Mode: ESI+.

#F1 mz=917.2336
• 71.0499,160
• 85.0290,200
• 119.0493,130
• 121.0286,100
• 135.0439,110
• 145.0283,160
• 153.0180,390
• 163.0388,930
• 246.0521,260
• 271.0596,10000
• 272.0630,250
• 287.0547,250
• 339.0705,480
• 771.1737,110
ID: No annotation. Collision energy 27.5.

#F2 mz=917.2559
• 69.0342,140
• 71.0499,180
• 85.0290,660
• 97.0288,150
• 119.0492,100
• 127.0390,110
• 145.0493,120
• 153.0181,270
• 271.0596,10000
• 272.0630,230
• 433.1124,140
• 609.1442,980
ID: Ion C39H49O25+, likely [M+H]+ of C39H48O25; structure open. Class: Flavonoids. Confidence 1.00. Collision energy 27.5.
Candidates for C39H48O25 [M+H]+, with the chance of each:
7% CC1OC(OCC2OC(Oc3cc(O)c4c(=O)cc(-c5ccc(O)cc5)oc4c3)C(OC3OC(C(=O)O)C(O)C(O)C3OC3OC(CO)C(O)C(O)C3O)C(O)C2O)C(O)C(O)C1O (in silico)
3% CC1OC(OC2C(Oc3cc(O)c4c(=O)cc(-c5ccc(OC6OC(COC7OC(C(=O)O)C(O)C(O)C7O)C(O)C(O)C6O)cc5)oc4c3)OC(CO)C(O)C2O)C(O)C(O)C1O (in silico)
90% other

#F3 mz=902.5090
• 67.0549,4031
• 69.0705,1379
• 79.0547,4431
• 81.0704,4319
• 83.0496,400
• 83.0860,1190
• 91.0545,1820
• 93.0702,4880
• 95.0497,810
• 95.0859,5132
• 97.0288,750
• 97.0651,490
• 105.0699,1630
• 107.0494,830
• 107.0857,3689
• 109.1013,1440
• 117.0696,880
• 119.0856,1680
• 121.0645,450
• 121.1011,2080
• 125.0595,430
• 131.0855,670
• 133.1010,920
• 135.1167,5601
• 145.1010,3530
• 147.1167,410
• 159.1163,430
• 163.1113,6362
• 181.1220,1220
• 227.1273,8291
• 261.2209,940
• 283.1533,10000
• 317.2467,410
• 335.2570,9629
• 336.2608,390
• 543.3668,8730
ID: Ion C45H76NO17+, likely [M+NH4]+ of C45H72O17; structure open. Confidence 0.93. Collision energy 27.5.

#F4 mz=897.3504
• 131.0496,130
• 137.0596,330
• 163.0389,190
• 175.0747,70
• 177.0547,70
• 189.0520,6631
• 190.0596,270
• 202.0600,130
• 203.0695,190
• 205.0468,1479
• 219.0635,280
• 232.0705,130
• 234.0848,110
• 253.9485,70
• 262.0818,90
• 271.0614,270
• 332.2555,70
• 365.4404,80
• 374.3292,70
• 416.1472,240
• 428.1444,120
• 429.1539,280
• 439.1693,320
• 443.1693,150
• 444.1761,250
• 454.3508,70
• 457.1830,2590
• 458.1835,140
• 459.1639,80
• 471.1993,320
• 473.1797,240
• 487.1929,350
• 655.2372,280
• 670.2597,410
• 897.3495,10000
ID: No annotation. Collision energy 27.5.

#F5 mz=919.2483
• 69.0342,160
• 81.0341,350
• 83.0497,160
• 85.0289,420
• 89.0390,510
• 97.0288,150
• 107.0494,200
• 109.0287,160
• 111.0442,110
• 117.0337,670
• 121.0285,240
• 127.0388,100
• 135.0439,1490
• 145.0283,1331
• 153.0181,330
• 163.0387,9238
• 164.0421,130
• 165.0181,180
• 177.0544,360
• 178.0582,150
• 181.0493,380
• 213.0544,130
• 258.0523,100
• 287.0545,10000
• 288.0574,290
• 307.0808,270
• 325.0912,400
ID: The ion is C42H47O23+. Class: Flavonoids. Confidence 1.00. Collision energy 27.5.

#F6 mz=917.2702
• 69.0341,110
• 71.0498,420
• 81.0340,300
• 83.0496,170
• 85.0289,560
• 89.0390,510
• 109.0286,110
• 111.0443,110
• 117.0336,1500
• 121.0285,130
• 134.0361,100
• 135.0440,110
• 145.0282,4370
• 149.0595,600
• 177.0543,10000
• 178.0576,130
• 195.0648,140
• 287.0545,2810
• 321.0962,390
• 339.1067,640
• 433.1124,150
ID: The ion is C43H49O22+. Class: Flavonoids. Confidence 1.00. Collision energy 27.5.

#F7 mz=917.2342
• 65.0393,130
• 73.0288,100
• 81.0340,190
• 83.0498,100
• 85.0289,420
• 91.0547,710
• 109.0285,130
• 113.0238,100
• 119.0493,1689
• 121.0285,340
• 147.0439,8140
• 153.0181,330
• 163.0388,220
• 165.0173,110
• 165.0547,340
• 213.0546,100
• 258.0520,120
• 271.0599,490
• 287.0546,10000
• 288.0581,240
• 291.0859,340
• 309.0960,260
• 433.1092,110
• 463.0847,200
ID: The ion is C42H45O23+. Confidence 1.00. Collision energy 27.5.

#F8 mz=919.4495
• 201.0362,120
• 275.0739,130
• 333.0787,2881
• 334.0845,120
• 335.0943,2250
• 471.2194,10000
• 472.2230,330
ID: No confident match or formula. Collision energy 27.5.

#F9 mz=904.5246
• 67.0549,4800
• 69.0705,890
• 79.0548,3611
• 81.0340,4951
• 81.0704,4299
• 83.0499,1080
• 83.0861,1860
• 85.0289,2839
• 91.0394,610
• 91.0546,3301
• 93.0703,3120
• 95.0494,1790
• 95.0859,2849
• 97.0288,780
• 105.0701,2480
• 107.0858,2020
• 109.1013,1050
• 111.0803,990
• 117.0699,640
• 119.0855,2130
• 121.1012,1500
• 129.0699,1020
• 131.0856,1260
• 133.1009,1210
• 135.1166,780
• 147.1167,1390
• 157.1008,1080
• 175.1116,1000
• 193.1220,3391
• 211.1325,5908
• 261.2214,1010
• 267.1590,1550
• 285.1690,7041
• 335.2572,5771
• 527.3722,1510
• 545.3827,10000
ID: Ion C45H78NO17+, likely [M+NH4]+ of C45H74O17; structure open. Confidence 0.97. Collision energy 27.5.

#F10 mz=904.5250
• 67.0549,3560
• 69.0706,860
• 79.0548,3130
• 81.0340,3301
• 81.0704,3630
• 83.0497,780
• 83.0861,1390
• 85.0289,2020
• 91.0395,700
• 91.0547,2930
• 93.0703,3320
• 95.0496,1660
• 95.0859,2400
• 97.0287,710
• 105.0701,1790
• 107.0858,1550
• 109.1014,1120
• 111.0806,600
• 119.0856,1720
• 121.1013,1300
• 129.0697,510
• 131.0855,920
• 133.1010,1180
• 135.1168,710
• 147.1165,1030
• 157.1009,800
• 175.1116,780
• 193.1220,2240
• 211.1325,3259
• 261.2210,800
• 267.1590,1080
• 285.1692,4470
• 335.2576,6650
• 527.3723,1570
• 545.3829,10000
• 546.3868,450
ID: Ion C45H78NO17+, likely [M+NH4]+ of C45H74O17; structure open. Confidence 0.97. Collision energy 27.5.

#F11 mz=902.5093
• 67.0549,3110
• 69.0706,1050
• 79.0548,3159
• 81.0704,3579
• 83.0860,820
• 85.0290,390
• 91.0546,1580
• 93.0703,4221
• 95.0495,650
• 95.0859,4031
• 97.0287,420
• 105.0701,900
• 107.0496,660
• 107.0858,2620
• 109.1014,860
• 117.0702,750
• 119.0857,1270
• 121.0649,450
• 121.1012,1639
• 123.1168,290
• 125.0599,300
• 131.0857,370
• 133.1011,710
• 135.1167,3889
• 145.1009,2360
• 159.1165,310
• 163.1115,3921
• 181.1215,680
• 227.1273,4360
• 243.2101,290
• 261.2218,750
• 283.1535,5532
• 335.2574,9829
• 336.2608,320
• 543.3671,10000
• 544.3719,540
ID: Ion C45H76NO17+, likely [M+NH4]+ of C45H72O17; structure open. Confidence 0.93. Collision energy 27.5.

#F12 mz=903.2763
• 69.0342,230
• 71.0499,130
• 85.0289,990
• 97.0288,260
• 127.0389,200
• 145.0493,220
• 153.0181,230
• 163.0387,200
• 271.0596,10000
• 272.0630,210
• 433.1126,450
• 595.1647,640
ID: Ion C39H51O24+, likely [M+H]+ of C39H50O24; structure open. Class: Flavonoids. Confidence 0.97. Collision energy 27.5.

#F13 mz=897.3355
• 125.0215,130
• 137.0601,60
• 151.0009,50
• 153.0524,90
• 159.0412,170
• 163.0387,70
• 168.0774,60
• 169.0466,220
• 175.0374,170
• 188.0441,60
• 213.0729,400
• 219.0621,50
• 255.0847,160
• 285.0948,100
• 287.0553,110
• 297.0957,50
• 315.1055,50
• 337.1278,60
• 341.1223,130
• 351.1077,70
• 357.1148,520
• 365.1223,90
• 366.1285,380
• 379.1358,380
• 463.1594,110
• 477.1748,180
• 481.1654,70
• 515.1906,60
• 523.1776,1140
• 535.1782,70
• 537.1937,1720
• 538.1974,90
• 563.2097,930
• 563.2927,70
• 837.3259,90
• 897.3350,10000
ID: Unknown. Collision energy 27.5.

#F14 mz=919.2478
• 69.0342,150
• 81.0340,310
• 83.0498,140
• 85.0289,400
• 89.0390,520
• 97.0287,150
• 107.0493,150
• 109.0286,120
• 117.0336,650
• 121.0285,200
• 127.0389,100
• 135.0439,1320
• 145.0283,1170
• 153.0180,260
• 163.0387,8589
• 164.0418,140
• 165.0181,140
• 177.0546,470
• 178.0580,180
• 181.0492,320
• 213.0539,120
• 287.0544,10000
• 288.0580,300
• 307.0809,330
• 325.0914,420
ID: The ion is C42H47O23+. Class: Flavonoids. Confidence 1.00. Collision energy 27.5.

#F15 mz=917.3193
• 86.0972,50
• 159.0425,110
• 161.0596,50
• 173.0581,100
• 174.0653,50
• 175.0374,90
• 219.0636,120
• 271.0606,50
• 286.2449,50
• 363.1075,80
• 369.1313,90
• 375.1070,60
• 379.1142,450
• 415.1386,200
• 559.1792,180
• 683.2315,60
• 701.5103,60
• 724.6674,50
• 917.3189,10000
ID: Unknown. Collision energy 27.5.

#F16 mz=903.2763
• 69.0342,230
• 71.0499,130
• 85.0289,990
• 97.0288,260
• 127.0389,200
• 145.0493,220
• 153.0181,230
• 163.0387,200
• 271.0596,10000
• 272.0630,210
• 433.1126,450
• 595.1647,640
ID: Ion C39H51O24+, likely [M+H]+ of C39H50O24; structure open. Class: Flavonoids. Confidence 0.97. Collision energy 27.5.

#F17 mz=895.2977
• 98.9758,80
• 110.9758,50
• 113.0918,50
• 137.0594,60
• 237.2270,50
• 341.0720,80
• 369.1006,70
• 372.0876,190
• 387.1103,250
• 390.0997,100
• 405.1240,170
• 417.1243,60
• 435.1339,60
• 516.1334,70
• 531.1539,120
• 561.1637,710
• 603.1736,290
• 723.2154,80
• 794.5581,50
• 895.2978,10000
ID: Not annotated. Collision energy 27.5.

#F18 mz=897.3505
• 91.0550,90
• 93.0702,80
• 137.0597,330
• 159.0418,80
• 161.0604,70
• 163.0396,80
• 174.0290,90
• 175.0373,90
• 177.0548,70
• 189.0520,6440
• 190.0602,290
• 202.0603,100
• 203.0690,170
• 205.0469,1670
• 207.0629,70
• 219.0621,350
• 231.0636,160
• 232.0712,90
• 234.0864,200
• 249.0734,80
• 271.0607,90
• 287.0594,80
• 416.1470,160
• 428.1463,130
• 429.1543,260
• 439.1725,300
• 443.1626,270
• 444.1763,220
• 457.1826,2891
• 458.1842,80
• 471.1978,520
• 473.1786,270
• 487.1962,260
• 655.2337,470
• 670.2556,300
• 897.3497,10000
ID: Unknown. Collision energy 27.5.

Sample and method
Study organism: Clematis chinensis
Instrument: Q Exactive
Study: Reference metabolome of Clematis chinensis, several tissues, redundant spectra removed
